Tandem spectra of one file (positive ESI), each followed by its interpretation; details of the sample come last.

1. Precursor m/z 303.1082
ion 105.0393: 6
ion 119.0520: 11
ion 133.0291: 34 C8H5O2+
ion 137.0617: 16 C8H9O2+
ion 139.0025: 9
ion 139.0395: 14 C7H7O3+
ion 141.0601: 7
ion 145.0509: 6 C6H9O4+
ion 147.0442: 44 C9H7O2+
ion 148.0501: 6
ion 150.0321: 6
ion 151.0413: 8
ion 153.0198: 9 C7H5O4+
ion 153.0552: 29 C8H9O3+
ion 161.0617: 18 C10H9O2+
ion 162.0313: 6
ion 163.0397: 6 C9H7O3+
ion 165.0539: 23
ion 167.0345: 6 C8H7O4+
ion 169.0533: 6
ion 171.0444: 5 C11H7O2+
ion 175.0391: 17 C10H7O3+
ion 176.0467: 8
ion 177.0554: 100 C10H9O3+
ion 178.0586: 8
ion 179.0706: 9 C10H11O3+
ion 181.0153: 10
ion 186.0759: 6
ion 189.0563: 13 C11H9O3+
ion 192.0427: 21 C10H8O4+•
ion 193.0466: 6
ion 202.1093: 10
ion 203.0708: 7 C12H11O3+
ion 205.0492: 7
ion 207.0678: 18 C11H11O4+
ion 209.0482: 6
-> C13H19O8+; most likely C13H18O8 as [M+H]+. No structure assigned. (p = 0.95). Retention time: 0.6 min.

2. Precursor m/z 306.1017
ion 99.0281: 5 C5H7S+
ion 113.0310: 3
ion 126.0386: 44 C6H8NS+
ion 127.0438: 12
ion 144.0486: 100 C6H10NOS+
ion 145.0507: 5
ion 146.0436: 3
ion 186.0589: 10 C8H12NO2S+
-> C12H20NO6S+; most likely C12H19NO6S as [M+H]+. No structure assigned. (p = 0.95). Retention time: 0.4 min.
Possible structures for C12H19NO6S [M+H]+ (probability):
Cc1ncsc1CCOC1OC(CO)C(O)C(O)C1O (in silico), p=0.21
Cc1csc(CCOC2OC(CO)C(O)C(O)C2O)n1, p=0.03
other, p=0.76

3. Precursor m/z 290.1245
ion 103.0406: 6 C4H7O3+
ion 114.0564: 7 C5H8NO2+
ion 124.0389: 6
ion 124.0751: 5
ion 126.0570: 5 C6H8NO2+
ion 128.0717: 8 C6H10NO2+
ion 129.0566: 5 C6H9O3+
ion 132.0687: 5
ion 140.0700: 4
ion 142.0517: 8 C6H8NO3+
ion 142.0869: 20 C7H12NO2+
ion 152.0708: 9 C8H10NO2+
ion 153.0746: 4
ion 154.0513: 16 C7H8NO3+
ion 155.0361: 4 C7H7O4+
ion 155.0542: 5
ion 156.0668: 15 C7H10NO3+
ion 158.0832: 10 C7H12NO3+
ion 168.0659: 38 C8H10NO3+
ion 170.0825: 13 C8H12NO3+
ion 180.0686: 14
ion 182.0462: 11
ion 186.0765: 8 C8H12NO4+
ion 196.0619: 30 C9H10NO4+
ion 200.0560: 5 C8H10NO5+
ion 200.0918: 5 C9H14NO4+
ion 214.0725: 17 C9H12NO5+
ion 216.0868: 5 C9H14NO5+
ion 226.0717: 5 C10H12NO5+
ion 228.0879: 100 C10H14NO5+
ion 229.0910: 11
ion 242.1059: 8 C11H16NO5+
ion 254.1031: 27 C12H16NO5+
ion 260.1141: 13 C11H18NO6+
ion 272.1126: 22
ion 290.1256: 17 C12H20NO7+ (precursor)
-> C12H20NO7+; most likely C12H19NO7 as [M+H]+. No structure assigned. (p = 0.80). Retention time: 0.8 min.
Possible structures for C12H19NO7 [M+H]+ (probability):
COC1=C(NC(C(=O)O)C(C)O)CC(O)(CO)CC1=O (in silico), p=0.10
other, p=0.90

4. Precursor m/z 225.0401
ion 93.0361: 5
ion 95.0512: 7
ion 105.0381: 5
ion 121.0286: 5 C7H5O2+
ion 123.0457: 12 C7H7O2+
ion 133.0294: 6 C8H5O2+
ion 150.0321: 7
ion 151.0397: 62 C8H7O3+
ion 160.1161: 5
ion 179.0342: 74 C9H7O4+
ion 207.0289: 100 C10H7O5+
ion 208.0333: 8
-> C10H9O6+; most likely C10H8O6 as [M+H]+. No structure assigned. (p = 0.98). Retention time: 0.9 min.

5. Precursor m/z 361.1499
ion 91.0554: 3
ion 93.0733: 5
ion 102.0935: 4
ion 121.0674: 10
ion 123.0819: 6 C8H11O+
ion 139.0749: 14
ion 140.0475: 7
ion 149.0609: 16 C9H9O2+
ion 151.0416: 5
ion 155.0717: 4
ion 163.0396: 4
ion 167.0718: 100 C9H11O3+
ion 168.0766: 6
ion 185.0797: 6
ion 197.0814: 5 C10H13O4+
ion 199.0613: 5 C9H11O5+
ion 199.0955: 10
-> C16H25O9+; most likely C16H24O9 as [M+H]+. No structure assigned. (p = 0.95). Retention time: 1.5 min.
Possible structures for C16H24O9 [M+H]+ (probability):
COC(=O)C1=COC(OC2OC(CO)C(O)C(O)C2O)C2CCCC12 (in silico), p=0.13
other, p=0.87

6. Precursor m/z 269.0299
ion 91.0208: 5
ion 107.0142: 50
ion 109.0333: 5
ion 121.0289: 35 C7H5O2+
ion 131.0133: 6
ion 135.0076: 12
ion 137.0239: 19 C7H5O3+
ion 138.0310: 6
ion 147.0070: 20
ion 149.0252: 22 C8H5O3+
ion 163.0054: 10
ion 165.0197: 22 C8H5O4+
ion 177.0191: 12 C9H5O4+
ion 181.0143: 6 C8H5O5+
ion 183.0322: 9
ion 187.0046: 6
ion 205.0141: 11
ion 207.0313: 11 C10H7O5+
ion 233.0088: 82
ion 234.0172: 5
ion 251.0196: 100 C11H7O7+
ion 252.0244: 8
ion 253.0299: 5
ion 269.0322: 5 C11H9O8+ (precursor)
-> Ion formula C11H9O8+; adduct and structure open. (p = 1.00). Retention time: 1.2 min.

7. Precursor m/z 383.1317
ion 123.0454: 2 C7H7O2+
ion 151.0395: 4 C8H7O3+
ion 179.0313: 2
ion 188.0318: 2
ion 193.0136: 2 C9H5O5+
ion 203.0534: 4 C6H12NaO6+
ion 207.0302: 35 C10H7O5+
ion 207.0684: 2
ion 208.0332: 3
ion 221.0775: 3
ion 383.1332: 100 C16H24NaO9+ (precursor)
-> C16H24NaO9+; most likely C16H24O9 as [M+Na]+. No structure assigned. Another ion of the same compound would help confirm this. (p = 0.91). Retention time: 1.5 min.

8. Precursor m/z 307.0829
ion 133.0263: 3
ion 135.0470: 4
ion 139.0401: 100 C7H7O3+
ion 140.0439: 10
ion 144.0464: 4
ion 153.0207: 5
ion 159.0448: 5 C10H7O2+
ion 163.0393: 15 C9H7O3+
ion 172.0402: 3
ion 177.0564: 11 C10H9O3+
ion 181.0519: 4 C9H9O4+ from *C1Oc2cc(O)cc(O)c2CC1O
ion 195.0659: 7 C10H11O4+
ion 205.0487: 4
-> Neutral formula C15H14O7 ([M+H]+); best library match Epigallocatechin, SMILES Oc1cc(O)c2c(c1)OC(c1cc(O)c(O)c(O)c1)C(O)C2. Retention time: 0.7 min.

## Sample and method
Source given for the study: food metagenome
MS platform: maXis
Study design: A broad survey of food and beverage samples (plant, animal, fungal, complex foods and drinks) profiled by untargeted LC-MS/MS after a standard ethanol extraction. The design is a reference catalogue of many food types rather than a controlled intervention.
Material: Persimmon_raw
Food category: food_source_plant
Setting: solid material, frozen
Extract: ethanol-water (19:1)
Method: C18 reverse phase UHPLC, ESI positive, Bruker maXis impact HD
Data set: GFOP - Food - Beverage - Data set 1
Tags: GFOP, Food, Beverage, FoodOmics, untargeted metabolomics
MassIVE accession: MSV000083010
